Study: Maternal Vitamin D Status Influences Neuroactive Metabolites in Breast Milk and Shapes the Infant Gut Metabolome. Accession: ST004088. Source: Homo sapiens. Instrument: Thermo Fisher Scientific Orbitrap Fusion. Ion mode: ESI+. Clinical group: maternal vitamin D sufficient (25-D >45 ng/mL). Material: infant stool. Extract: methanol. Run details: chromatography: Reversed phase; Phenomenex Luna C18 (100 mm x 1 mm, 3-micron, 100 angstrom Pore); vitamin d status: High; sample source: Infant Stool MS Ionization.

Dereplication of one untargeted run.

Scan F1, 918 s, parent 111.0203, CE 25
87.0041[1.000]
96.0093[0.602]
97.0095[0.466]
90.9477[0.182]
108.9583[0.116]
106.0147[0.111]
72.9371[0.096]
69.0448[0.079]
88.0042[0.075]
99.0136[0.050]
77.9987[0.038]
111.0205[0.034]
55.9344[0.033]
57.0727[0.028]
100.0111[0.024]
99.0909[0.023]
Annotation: Not annotated.

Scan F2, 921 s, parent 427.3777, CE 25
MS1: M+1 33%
129.0546[1.000] C6H9O3+
269.2112[0.745] C16H29O3+
147.0650[0.712] C6H11O4+
111.0440[0.650] C6H7O2+
85.1012[0.638] C6H13+
71.0855[0.522] C5H11+
101.0596[0.451] C5H9O2+
167.0555[0.279]
202.0777[0.165]
287.2218[0.163] C16H31O4+
303.1097[0.114]
270.2137[0.087]
130.0578[0.077]
304.1166[0.076]
89.0600[0.075]
305.8010[0.068]
247.3049[0.062]
276.0233[0.059]
149.0448[0.058]
87.0574[0.055]
128.0295[0.053]
Annotation: Likely formula C26H50O4 ([M+H]+, ion C26H51O4+). Likely class: Fatty Acyls. (p = 0.98).
Chance of each structure for C26H50O4 [M+H]+: bis(8-methylnonyl) hexanedioate, CC(C)CCCCCCCOC(=O)CCCCC(=O)OCCCCCCCC(C)C, p=0.21; didecyl hexanedioate, CCCCCCCCCCOC(=O)CCCCC(=O)OCCCCCCCCCC, p=0.05; CC(C)CCCC(C)CCOC(=O)CCCCC(=O)OCCC(C)CCCC(C)C (in silico), p=0.04; bis(5-methyl-2-propan-2-ylhexyl) hexanedioate, CC(C)CCC(COC(=O)CCCCC(=O)OCC(CCC(C)C)C(C)C)C(C)C, p=0.04; bis(2-ethyloctyl) hexanedioate, CCCCCCC(CC)COC(=O)CCCCC(=O)OCC(CC)CCCCCC, p=0.04; not listed, p=0.62

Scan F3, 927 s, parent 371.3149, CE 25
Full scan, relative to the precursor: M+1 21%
129.0546[1.000] C6H9O3+
147.0651[0.819] C6H11O4+
111.0441[0.581] C6H7O2+
101.0597[0.423] C5H9O2+
130.0580[0.143]
71.0857[0.140] C5H11+
353.2473[0.129]
148.0685[0.121]
112.0475[0.080]
354.2506[0.055]
102.0631[0.044]
83.0493[0.039] C5H7O+
259.1902[0.036] C14H27O4+
335.2364[0.032]
241.1798[0.026] C14H25O3+
260.1937[0.021]
Annotation: Level 3: C22H42O4 | [M+H]+ | Di(2-ethylhexyl) adipate or isomer | CCCCC(CC)COC(=O)CCCCC(=O)OCC(CC)CCCC. (Lipids and lipid-like molecules / Fatty Acyls)

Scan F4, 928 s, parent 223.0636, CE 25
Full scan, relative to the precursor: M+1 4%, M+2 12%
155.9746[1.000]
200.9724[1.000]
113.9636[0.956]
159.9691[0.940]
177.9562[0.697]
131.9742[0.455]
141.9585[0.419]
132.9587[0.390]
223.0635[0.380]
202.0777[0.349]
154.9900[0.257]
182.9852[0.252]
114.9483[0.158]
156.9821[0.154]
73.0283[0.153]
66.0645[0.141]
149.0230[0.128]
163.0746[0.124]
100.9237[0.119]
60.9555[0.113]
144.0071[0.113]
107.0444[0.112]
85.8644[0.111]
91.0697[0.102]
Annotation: Unknown.

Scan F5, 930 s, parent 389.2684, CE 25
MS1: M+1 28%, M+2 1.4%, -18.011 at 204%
353.2474[1.000] C24H33O2+ (2 H2O lost)
371.2579[0.686] C24H35O3+ (H2O lost)
335.2369[0.328] C24H31O+ (3 H2O lost)
354.2509[0.187]
389.2684[0.138] C24H37O4+ precursor
147.0652[0.114] C6H11O4+
372.2612[0.112]
129.0547[0.106] C6H9O3+
317.2263[0.091] C24H29+ (H8O4 lost)
211.1482[0.078] C16H19+
197.1326[0.068] C15H17+
159.1168[0.066] C12H15+
111.0442[0.055] C6H7O2+
336.2404[0.054]
157.1014[0.046] C12H13+
325.2526[0.046] C23H33O+ (CH2O2 + H2O lost)
147.1168[0.046] C11H15+
307.2420[0.044] C23H31+ (CH6O4 lost)
343.2626[0.043] C23H35O2+ (CH2O2 lost)
95.0857[0.039]
225.1637[0.038]
252.1873[0.037]
145.1012[0.036]
227.1429[0.036]
101.0597[0.035]
175.1117[0.035]
213.1640[0.034]
271.1691[0.033]
229.1588[0.032]
245.1535[0.032]
199.1485[0.030]
133.1012[0.028]
109.1015[0.027]
235.1478[0.027]
223.1483[0.027]
253.1583[0.025]
Annotation: Composition C24H37O4+; not identified further. Likely class: Steroids and steroid derivatives. (p = 1.00)

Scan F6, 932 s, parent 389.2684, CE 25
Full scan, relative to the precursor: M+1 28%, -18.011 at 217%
149.0232[1.000] C8H5O3+
353.2475[0.484] C24H33O2+ (2 H2O lost)
354.2507[0.417]
371.2581[0.296] C24H35O3+ (H2O lost)
372.2614[0.285]
335.2372[0.160] C24H31O+ (3 H2O lost)
167.0339[0.159] C8H7O4+
336.2405[0.137]
71.0856[0.067] C5H11+
129.0546[0.051] C6H9O3+
317.2260[0.047] C24H29+ (H8O4 lost)
211.1482[0.046] C16H19+
159.1169[0.043] C12H15+
389.2697[0.042] C24H37O4+ precursor
202.0777[0.040]
197.1325[0.037]
355.2551[0.036]
318.2299[0.034]
245.1538[0.032]
252.1877[0.029]
227.1431[0.029]
81.0699[0.025]
157.1011[0.025]
199.1484[0.025]
135.1165[0.025]
186.1357[0.024]
101.0598[0.024]
147.0650[0.024]
145.1009[0.023]
175.1113[0.023]
147.1170[0.023]
161.1323[0.023]
111.0439[0.023]
373.2649[0.021]
Annotation: Composition C24H37O4+; not identified further. Likely class: Steroids and steroid derivatives. (p = 1.00)

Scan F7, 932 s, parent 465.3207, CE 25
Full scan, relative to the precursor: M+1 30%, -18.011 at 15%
447.3111[1.000] C27H43O5+ (H2O lost)
353.2479[0.334] C24H33O2+
411.2898[0.315] C27H39O3+ (3 H2O lost)
393.2792[0.287] C27H37O2+ (H8O4 lost)
429.2999[0.260] C27H41O4+ (2 H2O lost)
335.2369[0.250] C24H31O+
446.2921[0.249]
375.2687[0.210] C27H35O+ (H10O5 lost)
448.3153[0.190]
371.2586[0.183] C24H35O3+ (C3H10O3 lost)
202.0777[0.165]
141.0909[0.140] C8H13O2+
269.1903[0.138]
428.2790[0.135]
267.1737[0.122]
229.1589[0.113] C16H21O+
297.2203[0.110]
465.3143[0.107]
307.2422[0.107]
354.2504[0.100]
430.3001[0.092]
336.2406[0.084]
399.2917[0.082]
243.1381[0.078] C16H19O2+
150.9333[0.074]
301.1184[0.069]
175.1487[0.068] C13H19+
308.2455[0.063]
213.1270[0.062] C15H17O+
133.1010[0.062] C10H13+
412.2900[0.059]
161.1320[0.058] C12H17+
70.9571[0.057]
96.0456[0.053]
Annotation: Tentative composition C27H45O6+. (p = 0.80)

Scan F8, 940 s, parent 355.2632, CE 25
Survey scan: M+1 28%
355.2635[1.000] C24H35O2+ precursor
159.1168[0.243] C12H15+
145.1011[0.177] C11H13+
81.0699[0.142] C6H9+
202.0777[0.130]
147.1170[0.122] C11H15+
133.1011[0.108] C10H13+
161.1321[0.105] C12H17+
135.1168[0.101] C10H15+
308.8998[0.088]
199.1482[0.084] C15H19+
173.1321[0.078] C13H17+
105.0696[0.071] C8H9+
331.9150[0.065]
213.1639[0.065] C16H21+
107.0856[0.060] C8H11+
131.0854[0.058] C10H11+
121.1009[0.057] C9H13+
95.0854[0.051] C7H11+
247.1695[0.050] C16H23O2+
67.0544[0.044] C5H7+
69.0702[0.044] C5H9+
273.1839[0.043] C18H25O2+ (C6H10 lost)
349.0771[0.043]
137.0959[0.042] C9H13O+
196.8807[0.041]
Annotation: Composition C24H35O2+; not identified further. Likely class: Steroids and steroid derivatives. (p = 1.00)

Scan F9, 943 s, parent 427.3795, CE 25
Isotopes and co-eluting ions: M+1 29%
129.0546[1.000] C6H9O3+
269.2112[0.662] C16H29O3+
147.0650[0.652] C6H11O4+
85.1012[0.645] C6H13+
111.0440[0.622] C6H7O2+
71.0856[0.413] C5H11+
167.0553[0.355]
101.0596[0.345] C5H9O2+
303.1344[0.236]
303.1702[0.174]
202.0777[0.162]
180.1020[0.131]
287.2210[0.128] C16H31O4+
283.1293[0.107]
303.1116[0.101]
427.3765[0.100] C26H51O4+ precursor
372.2625[0.086]
149.0450[0.076]
256.2151[0.064]
152.1063[0.062]
99.1169[0.060] C7H15+
227.0611[0.060]
350.2760[0.059]
399.0070[0.059]
315.8037[0.056]
Annotation: Likely formula C26H50O4 ([M+H]+, ion C26H51O4+). Likely class: Fatty Acyls. (p = 0.97).
Chance of each structure for C26H50O4 [M+H]+: bis(8-methylnonyl) hexanedioate, CC(C)CCCCCCCOC(=O)CCCCC(=O)OCCCCCCCC(C)C, p=0.20; didecyl hexanedioate, CCCCCCCCCCOC(=O)CCCCC(=O)OCCCCCCCCCC, p=0.05; CC(C)CCCC(C)CCOC(=O)CCCCC(=O)OCCC(C)CCCC(C)C (in silico), p=0.04; bis(5-methyl-2-propan-2-ylhexyl) hexanedioate, CC(C)CCC(COC(=O)CCCCC(=O)OCC(CCC(C)C)C(C)C)C(C)C, p=0.04; bis(2-ethyloctyl) hexanedioate, CCCCCCC(CC)COC(=O)CCCCC(=O)OCC(CC)CCCCCC, p=0.04; not listed, p=0.63

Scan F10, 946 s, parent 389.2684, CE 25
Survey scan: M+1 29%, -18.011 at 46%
371.2579[1.000] C24H35O3+ (H2O lost)
389.2683[0.333] C24H37O4+ precursor
264.0866[0.282]
353.2473[0.266] C24H33O2+ (2 H2O lost)
372.2612[0.176]
129.0547[0.144] C6H9O3+
147.0652[0.132] C6H11O4+
220.0969[0.121]
192.1019[0.095]
111.0442[0.080] C6H7O2+
261.1483[0.080] C16H21O3+
218.0813[0.077]
159.1169[0.068] C12H15+
335.2367[0.065] C24H31O+ (3 H2O lost)
213.1638[0.064] C16H21+
199.1481[0.047] C15H19+
265.0905[0.046]
173.1327[0.046] C13H17+
101.0598[0.046] C5H9O2+
343.1649[0.045]
354.2509[0.045]
145.1011[0.038]
211.1482[0.035]
171.1169[0.035]
227.1797[0.034]
248.0918[0.033]
229.1583[0.032]
202.0777[0.032]
255.2102[0.031]
325.2527[0.030]
254.2028[0.029]
124.0756[0.029]
289.1805[0.028]
197.1325[0.023]
157.1012[0.023]
259.1901[0.022]
Annotation: Composition C24H37O4+; not identified further. Likely class: Steroids and steroid derivatives. Possibly formed in the source. (p = 0.99)

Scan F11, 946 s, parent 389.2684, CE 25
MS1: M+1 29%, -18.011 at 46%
149.0232[1.000] C8H5O3+
371.2585[0.374] C24H35O3+ (H2O lost)
372.2619[0.348]
167.0337[0.144] C8H7O4+
264.0866[0.122]
389.2689[0.104] C24H37O4+ precursor
71.0855[0.103] C5H11+
353.2474[0.076] C24H33O2+ (2 H2O lost)
354.2511[0.068]
220.0967[0.064]
218.0815[0.056]
261.1484[0.047] C16H21O3+
192.1019[0.046]
265.0899[0.041]
159.1167[0.040] C12H15+
129.0546[0.039]
202.0777[0.037]
343.1638[0.029]
213.1637[0.028]
147.0653[0.027]
373.2654[0.026]
325.2526[0.025]
130.0580[0.025]
214.1673[0.025]
335.2370[0.023]
171.1169[0.023]
277.1803[0.021]
81.0698[0.021]
111.0440[0.020]
Annotation: Composition C24H37O4+; not identified further. Possibly formed in the source. (p = 0.99)

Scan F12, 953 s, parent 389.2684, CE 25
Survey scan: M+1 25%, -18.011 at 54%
371.2580[1.000] C24H35O3+ (H2O lost)
264.0867[0.412]
389.2686[0.263] C24H37O4+ precursor
372.2613[0.221]
147.0651[0.172] C6H11O4+
129.0547[0.169] C6H9O3+
220.0968[0.166]
192.1019[0.157]
353.2475[0.143] C24H33O2+ (2 H2O lost)
218.0812[0.120]
325.2529[0.108] C23H33O+ (CH2O2 + H2O lost)
261.1485[0.099] C16H21O3+
343.1658[0.080]
111.0442[0.058] C6H7O2+
213.1639[0.057] C16H21+
248.0919[0.057]
199.1483[0.056] C15H19+
101.0597[0.055] C5H9O2+
265.0910[0.052]
145.1013[0.051] C11H13+
159.1169[0.046] C12H15+
124.0758[0.042]
197.1325[0.038]
307.2420[0.038]
243.1377[0.036]
160.0755[0.035]
161.1326[0.034]
254.2029[0.034]
202.0777[0.033]
344.1683[0.032]
219.0886[0.030]
227.1801[0.029]
259.1907[0.028]
178.0864[0.028]
289.1797[0.027]
107.0857[0.027]
Annotation: Composition C24H37O4+; not identified further. Likely class: Steroids and steroid derivatives. (p = 0.99).
Chance of each structure: alpha-Phocaecholic acid, CC(CC(O)C(=O)O)C1CCC2C3C(O)CC4CC(O)CCC4(C)C3CC(O)C12C as [M+H-2H2O]+, p=0.10; 3alpha-Hydroxy-15-oxo-5beta-chol-8-en-24-oic Acid, CC(CCC(=O)O)C1CC(=O)C2C3=C(CCC21C)C1(C)CCC(O)CC1CC3 as [M+H]+, p=0.03; not listed, p=0.87

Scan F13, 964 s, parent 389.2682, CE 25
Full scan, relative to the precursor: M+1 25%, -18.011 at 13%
371.2580[1.000] C24H35O3+ (H2O lost)
353.2474[0.997] C24H33O2+ (2 H2O lost)
389.2686[0.818] C24H37O4+ precursor
335.2369[0.330] C24H31O+ (3 H2O lost)
264.0866[0.305]
372.2614[0.182]
354.2509[0.176]
220.0968[0.145]
192.1020[0.128]
325.2523[0.120] C23H33O+ (CH2O2 + H2O lost)
317.2263[0.109] C24H29+ (H8O4 lost)
245.1537[0.107] C16H21O2+
218.0810[0.107]
229.1586[0.105] C16H21O+
129.0547[0.104] C6H9O3+
147.0652[0.100] C6H11O4+
227.1430[0.083] C16H19O+
343.1649[0.075]
211.1481[0.068] C16H19+
265.0909[0.065]
225.1636[0.062] C17H21+
145.1012[0.061] C11H13+
159.1168[0.054] C12H15+
157.1012[0.051] C12H13+
307.2420[0.051] C23H31+ (CH6O4 lost)
336.2404[0.049]
111.0442[0.047] C6H7O2+
101.0598[0.046] C5H9O2+
271.1692[0.046] C18H23O2+
199.1482[0.046] C15H19+
248.0919[0.045]
197.1325[0.044] C15H17+
261.1851[0.044] C17H25O2+
209.1324[0.043] C16H17+
121.1012[0.039]
247.1692[0.039]
Annotation: Composition C24H37O4+; not identified further. Likely class: Steroids and steroid derivatives. (p = 1.00)

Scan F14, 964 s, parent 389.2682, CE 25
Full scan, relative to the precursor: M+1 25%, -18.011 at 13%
149.0233[1.000] C8H5O3+
353.2473[0.649] C24H33O2+ (2 H2O lost)
371.2579[0.627] C24H35O3+ (H2O lost)
372.2613[0.572]
354.2508[0.562]
389.2684[0.512] C24H37O4+ precursor
264.0867[0.253]
336.2404[0.199]
335.2370[0.189] C24H31O+ (3 H2O lost)
167.0340[0.147] C8H7O4+
192.1020[0.118]
355.2614[0.113]
220.0967[0.112]
265.0900[0.109]
71.0857[0.100] C5H11+
245.1537[0.099] C16H21O2+
218.0812[0.095]
159.1168[0.085] C12H15+
145.1010[0.083] C11H13+
229.1586[0.078] C16H21O+
211.1483[0.078] C16H19+
373.2690[0.076]
317.2270[0.073] C24H29+ (H8O4 lost)
318.2295[0.071]
326.2559[0.071]
227.1430[0.068] C16H19O+
325.2524[0.063] C23H33O+ (CH2O2 + H2O lost)
199.1481[0.058] C15H19+
157.1013[0.055] C12H13+
95.0856[0.053] C7H11+
119.0854[0.047] C9H11+
129.0545[0.045] C6H9O3+
225.1637[0.045] C17H21+
121.1013[0.043] C9H13+
202.0777[0.043]
133.1012[0.041] C10H13+
Annotation: Composition C24H37O4+; not identified further. Likely class: Steroids and steroid derivatives. (p = 1.00).
Chance of each structure: 3,12-Diketocholanic acid, CC(CCC(=O)O)C1CCC2C3CCC4CC(=O)CCC4(C)C3CC(=O)C12C as [M+H]+, p=0.27; CC(CCC(=O)O)C1CC(=O)C2=C3CCC4CC(O)CCC4(C)C3CCC21C as [M+H]+, p=0.14; CC(CCC(=O)O)C1CCC2C3C(O)C(O)C4CC(O)CCC4(C)C3CC(O)C12C as [M+H-2H2O]+, p=0.05; 3,6-Diketocholanic acid, CC(CCC(=O)O)C1CCC2C3CC(=O)C4CC(=O)CCC4(C)C3CCC12C as [M+H]+, p=0.03; not listed, p=0.51

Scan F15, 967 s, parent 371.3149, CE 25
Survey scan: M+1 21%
129.0545[1.000] C6H9O3+
147.0650[0.790] C6H11O4+
111.0440[0.573] C6H7O2+
101.0596[0.344] C5H9O2+
71.0856[0.121] C5H11+
259.1905[0.054] C14H27O4+ (piece *OC(=O)CCCCC(=O)OCC(CC)CCCC)
130.0580[0.038]
241.1797[0.035] C14H25O3+ (piece *C(=O)CCCCC(=O)OCC(CC)CCCC)
148.0685[0.031]
83.0492[0.024] C5H7O+
112.0474[0.021]
Annotation: Putatively Di(2-ethylhexyl) adipate (C22H42O4, [M+H]+): CCCCC(CC)COC(=O)CCCCC(=O)OCC(CC)CCCC. Compound class: Lipids and lipid-like molecules > Fatty Acyls.

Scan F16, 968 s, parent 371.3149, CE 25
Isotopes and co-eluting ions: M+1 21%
129.0544[1.000] C6H9O3+
147.0649[0.721] C6H11O4+
111.0439[0.590] C6H7O2+
101.0596[0.384] C5H9O2+
130.0579[0.145]
71.0855[0.128] C5H11+
148.0684[0.106]
112.0473[0.080]
102.0630[0.045]
259.1906[0.038] C14H27O4+ (piece *OC(=O)CCCCC(=O)OCC(CC)CCCC)
83.0491[0.035] C5H7O+
355.2634[0.031]
241.1799[0.025] C14H25O3+ (piece *C(=O)CCCCC(=O)OCC(CC)CCCC)
Annotation: C22H42O4, seen as [M+H]+. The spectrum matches Di(2-ethylhexyl) adipate, CCCCC(CC)COC(=O)CCCCC(=O)OCC(CC)CCCC (MSI level 2). Class: Fatty Acyls.

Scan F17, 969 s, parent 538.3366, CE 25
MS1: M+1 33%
337.2525[1.000]
148.0604[0.736] C5H10NO4+ (piece *NC(CCC(=O)O)C(=O)O)
484.3055[0.560] C29H42NO5+ (3 H2O lost)
319.2420[0.377]
338.2557[0.226]
485.3088[0.168]
130.0499[0.153] C5H8NO3+
502.3156[0.149] C29H44NO6+ (2 H2O lost)
209.1325[0.125] C16H17+
230.1023[0.121] C10H16NO5+ (piece *C(C)CCC(=O)NC(CCC(=O)O)C(=O)O)
320.2453[0.096]
227.1430[0.090] C16H19O+
213.1639[0.086] C16H21+
102.0551[0.080] C4H8NO2+
227.1794[0.053] C17H23+
199.1482[0.052] C15H19+
503.3191[0.048]
223.1483[0.045] C17H19+
295.2059[0.042] C21H27O+
355.2627[0.040] C24H35O2+
202.0777[0.038]
309.2568[0.036] C23H33+
84.0445[0.035] C4H6NO+
255.1752[0.035] C18H23O+
241.1941[0.035] C18H25+
225.1636[0.027] C17H21+
149.0637[0.027]
229.1585[0.026] C16H21O+
147.1171[0.026] C11H15+
159.1168[0.026] C12H15+
107.0855[0.024] C8H11+
466.2957[0.023]
520.3298[0.022]
211.1490[0.020] C16H19+
Annotation: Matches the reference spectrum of Glu-CA. Formula C29H47NO8, ion [M+H]+, structure CC(CCC(=O)NC(CCC(=O)O)C(=O)O)C1CCC2C3C(O)CC4CC(O)CCC4(C)C3CC(O)C12C.

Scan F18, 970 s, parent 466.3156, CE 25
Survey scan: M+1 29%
412.2847[1.000] C26H38NO3+ (3 H2O lost)
413.2881[0.501] C23H41O6+ (C3H3N lost)
431.3151[0.443]
408.1919[0.429]
427.2454[0.351]
337.2525[0.323] C24H33O+
430.2953[0.322] C26H40NO4+ (2 H2O lost)
251.1793[0.253] C19H23+
395.2945[0.250]
319.2425[0.231] C24H31+
338.2557[0.230]
159.1017[0.148] C8H15O3+
287.1385[0.142]
209.1323[0.118] C16H17+
320.2452[0.116]
301.1550[0.116]
269.1895[0.114]
413.3110[0.107]
202.0777[0.107]
432.3205[0.105]
448.3056[0.095] C26H42NO5+ (H2O lost)
213.1639[0.093] C16H21+
377.2859[0.091]
227.1433[0.090] C16H19O+
76.0394[0.088] C2H6NO2+
331.1267[0.084]
299.1395[0.084]
158.0813[0.074] C7H12NO3+
390.1818[0.069]
295.2425[0.066]
466.3152[0.064] C26H44NO6+ precursor
147.1164[0.063] C11H15+
406.1783[0.062]
271.1086[0.062]
343.1293[0.061]
287.2005[0.061] C19H27O2+
Annotation: Composition C26H44NO6+; not identified further. Likely class: Steroids and steroid derivatives. (p = 0.98)
